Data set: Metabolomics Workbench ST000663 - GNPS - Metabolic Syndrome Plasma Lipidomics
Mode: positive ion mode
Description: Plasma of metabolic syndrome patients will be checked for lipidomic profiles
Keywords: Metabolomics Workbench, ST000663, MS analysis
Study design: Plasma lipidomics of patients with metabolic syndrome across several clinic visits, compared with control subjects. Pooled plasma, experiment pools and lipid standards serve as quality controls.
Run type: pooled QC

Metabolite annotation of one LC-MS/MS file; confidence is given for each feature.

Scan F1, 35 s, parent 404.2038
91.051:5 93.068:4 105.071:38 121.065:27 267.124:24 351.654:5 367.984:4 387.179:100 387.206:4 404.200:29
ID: C22H30NO6+; most likely C22H26O6 as [M+NH4]+. No structure assigned.
Possible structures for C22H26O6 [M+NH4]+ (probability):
47% Cc1ccc(C2OC3COC(c4ccc(C)cc4)OC3C(C(O)CO)O2)cc1
6% Cc1cccc(C2OC3COC(c4cccc(C)c4)OC3C(C(O)CO)O2)c1
5% Cc1ccccc1C1OC2COC(c3ccccc3C)OC2C(C(O)CO)O1
4% Cc1ccc(C2OCC(C3OC(c4ccc(C)cc4)OC3C(O)CO)O2)cc1
38% other
Peak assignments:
105.071 C8H9+
121.065 C8H9O+
267.124 C14H19O5+
387.179 C22H27O6+ (loss of NH3)

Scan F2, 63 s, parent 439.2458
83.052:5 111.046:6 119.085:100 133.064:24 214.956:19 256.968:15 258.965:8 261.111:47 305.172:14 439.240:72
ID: Unassigned.

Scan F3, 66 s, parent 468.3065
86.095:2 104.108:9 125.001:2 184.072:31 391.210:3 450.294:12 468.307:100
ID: Fragments are those of a lysophosphatidylcholine. Mass fits LPC 14:0, C22H46NO7P, as [M+H]+.
Peak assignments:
86.095 C5H12N+
104.108 C5H14NO+
184.072 C5H15NO4P+
450.294 C22H45NO6P+ (loss of H2O)
468.307 C22H47NO7P+ (precursor)

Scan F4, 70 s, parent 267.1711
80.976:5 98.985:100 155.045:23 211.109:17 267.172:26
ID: C12H27O4P, seen as [M+H]+; assigned to Tributyl phosphate, CCCCOP(=O)(OCCCC)OCCCC.
Possible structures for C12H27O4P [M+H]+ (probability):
92% Tributyl phosphate, CCCCOP(=O)(OCCCC)OCCCC
8% other
Peak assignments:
98.985 H4O4P+
211.109 C8H20O4P+ (*OP(=O)(OCCCC)OCCCC)
267.172 C12H28O4P+ (precursor)

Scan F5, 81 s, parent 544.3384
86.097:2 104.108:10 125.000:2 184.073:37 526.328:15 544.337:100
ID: [M+H]+ of LPC 20:4, C28H50NO7P (rule-based lipid annotation).
Peak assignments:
86.097 C5H12N+
104.108 C5H14NO+
125.000 C2H6O4P+
184.073 C5H15NO4P+
526.328 C28H49NO6P+ (loss of H2O)
544.337 C28H51NO7P+ (precursor)

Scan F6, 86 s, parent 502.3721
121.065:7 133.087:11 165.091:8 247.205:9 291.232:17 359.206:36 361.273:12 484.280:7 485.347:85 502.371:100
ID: C27H52NO7+; most likely C27H48O7 as [M+NH4]+. No structure assigned.
Possible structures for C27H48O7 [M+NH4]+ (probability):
13% CCCCCCC(C)(C)c1ccc(OCCOCCOCCOCCOCCOCCO)cc1
12% CCCCCCCCCc1ccc(OCCOCCOCCOCCOCCOCCO)cc1
75% other
Peak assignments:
121.065 C8H9O+
165.091 C10H13O2+
247.205 C17H27O+
359.206 C18H31O7+
485.347 C27H49O7+ (loss of NH3)
502.371 C27H52NO7+ (precursor)

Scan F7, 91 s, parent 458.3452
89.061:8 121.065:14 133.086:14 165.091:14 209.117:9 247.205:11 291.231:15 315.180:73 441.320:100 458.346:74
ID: C25H48NO6+; most likely C25H44O6 as [M+NH4]+. No structure assigned.
Possible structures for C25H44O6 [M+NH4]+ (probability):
50% CCCCCCC(C)(C)c1ccc(OCCOCCOCCOCCOCCO)cc1
6% CCCCCCCCCc1ccc(OCCOCCOCCOCCOCCO)cc1
4% CCC(C)CCC(CC)c1ccc(OCCOCCOCCOCCOCCO)cc1
4% CCCCCC(C)(CC)c1ccc(OCCOCCOCCOCCOCCO)cc1
36% other
Peak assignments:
121.065 C8H9O+
165.091 C10H13O2+
209.117 C12H17O3+
247.205 C17H27O+
315.180 C16H27O6+
441.320 C25H45O6+ (loss of NH3)
458.346 C25H48NO6+ (precursor)

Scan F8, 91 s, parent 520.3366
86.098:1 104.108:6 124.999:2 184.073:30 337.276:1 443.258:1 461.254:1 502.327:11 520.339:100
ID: Fragments are those of a lysophosphatidylcholine. Mass fits LPC 18:2, C26H50NO7P, as [M+H]+.
Peak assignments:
104.108 C5H14NO+
124.999 C2H6O4P+
184.073 C5H15NO4P+
502.327 C26H49NO6P+ (loss of H2O)
520.339 C26H51NO7P+ (precursor)

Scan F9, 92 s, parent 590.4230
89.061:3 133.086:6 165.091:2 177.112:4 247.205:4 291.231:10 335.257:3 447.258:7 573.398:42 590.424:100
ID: C31H60NO9+; most likely C31H56O9 as [M+NH4]+. No structure assigned.
Possible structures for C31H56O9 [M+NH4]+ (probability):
43% CCCCCCCCCc1ccc(OCCOCCOCCOCCOCCOCCOCCOCCO)cc1
11% CCCCCCC(C)(C)c1ccc(OCCOCCOCCOCCOCCOCCOCCOCCO)cc1
4% CCCCC(CCCC)c1ccc(OCCOCCOCCOCCOCCOCCOCCOCCO)cc1
4% CCC(C)CCC(CC)c1ccc(OCCOCCOCCOCCOCCOCCOCCOCCO)cc1
38% other
Peak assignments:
165.091 C10H13O2+
247.205 C17H27O+
291.231 C19H31O2+
447.258 C22H39O9+
573.398 C31H57O9+ (loss of NH3)
590.424 C31H60NO9+ (precursor)

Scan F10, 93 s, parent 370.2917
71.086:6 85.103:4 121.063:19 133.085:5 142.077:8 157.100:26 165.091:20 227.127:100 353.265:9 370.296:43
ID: C21H40NO4+; most likely C21H36O4 as [M+NH4]+. No structure assigned.
Possible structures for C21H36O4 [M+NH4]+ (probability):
38% CCCCCCC(C)(C)c1ccc(OCCOCCOCCO)cc1
62% other
Peak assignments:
71.086 C5H11+
121.063 C8H9O+
157.100 C12H13+
165.091 C10H13O2+
227.127 C12H19O4+
370.296 C21H40NO4+ (precursor)

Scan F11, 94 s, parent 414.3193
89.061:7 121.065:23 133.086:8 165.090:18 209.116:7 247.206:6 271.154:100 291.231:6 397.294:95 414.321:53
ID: Composition C23H44NO5+; not identified further.
Peak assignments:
121.065 C8H9O+
165.090 C10H13O2+
209.116 C12H17O3+
271.154 C14H23O5+
397.294 C23H41O5+ (loss of NH3)
414.321 C23H44NO5+ (precursor)

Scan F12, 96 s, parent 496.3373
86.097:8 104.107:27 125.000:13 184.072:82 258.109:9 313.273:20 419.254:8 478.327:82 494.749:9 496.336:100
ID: [M+H]+ of LPC 16:0, C24H50NO7P (rule-based lipid annotation).
Peak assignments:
86.097 C5H12N+
104.107 C5H14NO+
125.000 C2H6O4P+
184.072 C5H15NO4P+
258.109 C8H21NO6P+
313.273 C19H37O3+
419.254 C21H40O6P+ (loss of C3H11NO)
478.327 C24H49NO6P+ (loss of H2O)
496.336 C24H51NO7P+ (precursor)

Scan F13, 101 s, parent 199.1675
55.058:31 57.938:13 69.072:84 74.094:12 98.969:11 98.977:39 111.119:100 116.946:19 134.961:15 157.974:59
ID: No annotation.

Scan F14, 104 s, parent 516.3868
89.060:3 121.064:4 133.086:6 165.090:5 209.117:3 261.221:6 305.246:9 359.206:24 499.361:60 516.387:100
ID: C28H54NO7+; most likely C28H50O7 as [M+NH4]+. No structure assigned. Likely class: Benzene and substituted derivatives.
Possible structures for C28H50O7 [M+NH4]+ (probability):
8% CCCCCCCCCCc1ccc(OCCOCCOCCOCCOCCOCCO)cc1
3% CCCCCCCC(C)(C)c1ccc(OCCOCCOCCOCCOCCOCCO)cc1 (in silico)
89% other
Peak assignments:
121.064 C8H9O+
165.090 C10H13O2+
209.117 C12H17O3+
261.221 C18H29O+
359.206 C18H31O7+
499.361 C28H51O7+ (loss of NH3)
516.387 C28H54NO7+ (precursor)

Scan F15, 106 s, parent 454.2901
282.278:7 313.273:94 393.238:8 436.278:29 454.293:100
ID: Fragments are those of a lysophosphatidylethanolamine. Mass fits LPE 16:0, C21H44NO7P, as [M+H]+.
Peak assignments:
282.278 C18H36NO+
313.273 C19H37O3+
393.238 C19H38O6P+ (loss of C2H7NO)
454.293 C21H45NO7P+ (precursor)

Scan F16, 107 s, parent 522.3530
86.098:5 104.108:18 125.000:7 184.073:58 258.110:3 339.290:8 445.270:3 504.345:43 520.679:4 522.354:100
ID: lysophosphatidylcholine; LPC 18:1; C26H52NO7P; [M+H]+.
Peak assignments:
104.108 C5H14NO+
125.000 C2H6O4P+
184.073 C5H15NO4P+
258.110 C8H21NO6P+
339.290 C21H39O3+
445.270 C23H42O6P+ (loss of C3H11NO)
504.345 C26H51NO6P+ (loss of H2O)
522.354 C26H53NO7P+ (precursor)

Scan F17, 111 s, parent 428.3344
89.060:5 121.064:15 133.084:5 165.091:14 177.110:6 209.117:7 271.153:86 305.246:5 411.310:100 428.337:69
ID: C24H46NO5+; most likely C24H42O5 as [M+NH4]+. No structure assigned.
Peak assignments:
121.064 C8H9O+
165.091 C10H13O2+
209.117 C12H17O3+
271.153 C14H23O5+
411.310 C24H43O5+ (loss of NH3)
428.337 C24H46NO5+ (precursor)

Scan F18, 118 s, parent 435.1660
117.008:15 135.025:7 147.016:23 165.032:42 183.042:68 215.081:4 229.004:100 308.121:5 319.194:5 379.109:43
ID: C19H33O7P2+; most likely C19H32O7P2 as [M+H]+. No structure assigned.
Possible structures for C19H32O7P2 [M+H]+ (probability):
20% CC(C)(C)c1ccc(OP2OCC(CO)(COP(O)O)CO2)c(C(C)(C)C)c1 (in silico)
80% other
Peak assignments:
379.109 C15H25O7P2+ (loss of C4H8)

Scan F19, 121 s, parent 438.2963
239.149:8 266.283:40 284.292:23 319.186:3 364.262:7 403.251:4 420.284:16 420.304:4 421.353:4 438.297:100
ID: Tentative: LPE O-16:1 (C21H44NO6P, [M+H]+).
Peak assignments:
266.283 C18H36N+
284.292 C18H38NO+
364.262 C18H39NO4P+ (loss of C3H6O2)
420.284 C21H43NO5P+ (loss of H2O)
438.297 C21H45NO6P+ (precursor)

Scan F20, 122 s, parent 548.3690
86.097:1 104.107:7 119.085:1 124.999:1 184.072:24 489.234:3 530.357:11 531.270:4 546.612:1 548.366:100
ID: Level 3: LPC 20:2 | C28H54NO7P | [M+H]+. Double-bond position and branching are not determined.
Peak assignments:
86.097 C5H12N+
104.107 C5H14NO+
119.085 C9H11+
124.999 C2H6O4P+
184.072 C5H15NO4P+
530.357 C28H53NO6P+ (loss of H2O)
548.366 C28H55NO7P+ (precursor)

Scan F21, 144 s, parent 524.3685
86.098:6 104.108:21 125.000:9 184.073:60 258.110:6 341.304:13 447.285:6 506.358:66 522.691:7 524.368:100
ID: Fragments are those of a lysophosphatidylcholine. Mass fits LPC 18:0, C26H54NO7P, as [M+H]+.
Peak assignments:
104.108 C5H14NO+
125.000 C2H6O4P+
184.073 C5H15NO4P+
258.110 C8H21NO6P+
341.304 C21H41O3+
447.285 C23H44O6P+ (loss of C3H11NO)
506.358 C26H53NO6P+ (loss of H2O)
524.368 C26H55NO7P+ (precursor)

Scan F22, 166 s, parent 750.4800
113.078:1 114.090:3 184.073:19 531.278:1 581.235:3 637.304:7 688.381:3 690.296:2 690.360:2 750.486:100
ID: Not annotated.

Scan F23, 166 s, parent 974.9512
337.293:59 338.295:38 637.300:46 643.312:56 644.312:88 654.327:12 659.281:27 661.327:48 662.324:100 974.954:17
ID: Not annotated.

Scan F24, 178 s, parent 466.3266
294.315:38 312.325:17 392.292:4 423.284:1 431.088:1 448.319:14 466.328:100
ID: C23H49NO6P+; most likely C23H48NO6P as [M+H]+. No structure assigned.
Peak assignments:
294.315 C20H40N+
312.325 C20H42NO+
392.292 C20H43NO4P+ (loss of C3H6O2)
448.319 C23H47NO5P+ (loss of H2O)
466.328 C23H49NO6P+ (precursor)

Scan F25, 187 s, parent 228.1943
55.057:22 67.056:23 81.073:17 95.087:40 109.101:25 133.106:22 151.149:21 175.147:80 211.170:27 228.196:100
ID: Composition C13H26NO2+; not identified further.
Peak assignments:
109.101 C8H13+
151.149 C11H19+ (loss of C2H7NO2)
175.147 C13H19+ (loss of 2 H2O + NH3)
211.170 C13H23O2+ (loss of NH3)
228.196 C13H26NO2+ (precursor)

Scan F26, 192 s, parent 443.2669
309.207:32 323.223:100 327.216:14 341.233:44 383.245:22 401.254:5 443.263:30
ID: Unknown.

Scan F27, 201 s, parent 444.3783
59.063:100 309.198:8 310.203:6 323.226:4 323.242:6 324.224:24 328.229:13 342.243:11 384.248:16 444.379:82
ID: Unknown.

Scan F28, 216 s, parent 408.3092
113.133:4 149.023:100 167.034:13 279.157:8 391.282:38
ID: C24H42NO4+; most likely C24H38O4 as [M+NH4]+. No structure assigned.
Possible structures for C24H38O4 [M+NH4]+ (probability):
43% Bis(2-ethylhexyl) terephthalate, CCCCC(CC)COC(=O)c1ccc(C(=O)OCC(CC)CCCC)cc1
5% bis(2-ethylhexyl) benzene-1,3-dicarboxylate, CCCCC(CC)COC(=O)c1cccc(C(=O)OCC(CC)CCCC)c1
52% other
Peak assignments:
149.023 C8H5O3+
167.034 C8H7O4+
279.157 C16H23O4+
391.282 C24H39O4+ (loss of NH3)

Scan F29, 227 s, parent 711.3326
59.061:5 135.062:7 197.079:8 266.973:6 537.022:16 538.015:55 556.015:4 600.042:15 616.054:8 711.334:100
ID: Unknown.

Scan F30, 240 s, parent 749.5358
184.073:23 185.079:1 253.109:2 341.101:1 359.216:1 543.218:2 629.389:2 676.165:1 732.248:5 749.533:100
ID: Unknown.

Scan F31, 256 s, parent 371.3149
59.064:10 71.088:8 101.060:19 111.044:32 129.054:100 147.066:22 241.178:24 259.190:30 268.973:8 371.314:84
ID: Composition C22H43O4+; not identified further.
Peak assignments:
101.060 C5H9O2+
111.044 C6H7O2+
129.054 C6H9O3+
147.066 C6H11O4+
241.178 C14H25O3+
259.190 C14H27O4+
371.314 C22H43O4+ (precursor)

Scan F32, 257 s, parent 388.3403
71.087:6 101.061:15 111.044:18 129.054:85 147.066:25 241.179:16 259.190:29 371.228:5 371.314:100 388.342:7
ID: Composition C22H46NO4+; not identified further. Likely class: Fatty Acyls.
Peak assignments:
111.044 C6H7O2+
129.054 C6H9O3+
147.066 C6H11O4+
259.190 C14H27O4+
371.314 C22H43O4+ (loss of NH3)
388.342 C22H46NO4+ (precursor)

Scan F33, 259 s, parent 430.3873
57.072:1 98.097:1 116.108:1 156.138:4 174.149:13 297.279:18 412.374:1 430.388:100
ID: C25H52NO4+; most likely C25H51NO4 as [M+H]+. No structure assigned.
Possible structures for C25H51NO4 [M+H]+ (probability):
17% CCCCCCCCCCCCCCCC(=O)OC(C)CN(CC(C)O)CC(C)O (in silico)
83% other
Peak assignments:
98.097 C6H12N+
156.138 C9H18NO+
174.149 C9H20NO2+
297.279 C19H37O2+
430.388 C25H52NO4+ (precursor)

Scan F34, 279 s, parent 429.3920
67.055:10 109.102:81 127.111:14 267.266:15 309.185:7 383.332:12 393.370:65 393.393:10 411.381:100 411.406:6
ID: C26H53O4+; most likely C26H52O4 as [M+H]+. No structure assigned.
Peak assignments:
67.055 C5H7+
109.102 C8H13+
127.111 C8H15O+
267.266 C18H35O+
393.370 C26H49O2+ (loss of 2 H2O)
411.381 C26H51O3+ (loss of H2O)

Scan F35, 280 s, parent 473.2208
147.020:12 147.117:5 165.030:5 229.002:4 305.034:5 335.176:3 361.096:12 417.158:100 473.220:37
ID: Unassigned.

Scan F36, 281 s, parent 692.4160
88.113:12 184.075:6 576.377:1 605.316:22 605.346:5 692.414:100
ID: Not annotated.

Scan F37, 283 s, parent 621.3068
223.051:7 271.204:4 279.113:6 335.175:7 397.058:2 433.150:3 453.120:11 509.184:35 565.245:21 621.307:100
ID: C33H51O7P2+; most likely C33H50O7P2 as [M+H]+. No structure assigned.
Possible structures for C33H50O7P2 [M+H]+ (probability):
30% CC(C)(C)c1ccc(OP2OCC3(CO2)COP(=O)(Oc2ccc(C(C)(C)C)cc2C(C)(C)C)OC3)c(C(C)(C)C)c1
4% CC(C)(C)c1ccc(OP2(=O)OCC3(CO2)COP(=O)(c2ccc(C(C)(C)C)cc2C(C)(C)C)OC3)c(C(C)(C)C)c1 (in silico)
66% other
Peak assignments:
271.204 C19H27O+
397.058 C17H19O7P2+
433.150 C19H31O7P2+
453.120 C21H27O7P2+
509.184 C25H35O7P2+
565.245 C29H43O7P2+ (loss of C4H8)
621.307 C33H51O7P2+ (precursor)

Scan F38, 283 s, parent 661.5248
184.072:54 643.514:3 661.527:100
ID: [M+H]+ of SM 31:1;O2, C36H73N2O6P (rule-based lipid annotation).
Peak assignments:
184.072 C5H15NO4P+
643.514 C36H72N2O5P+ (loss of H2O)
661.527 C36H74N2O6P+ (precursor)
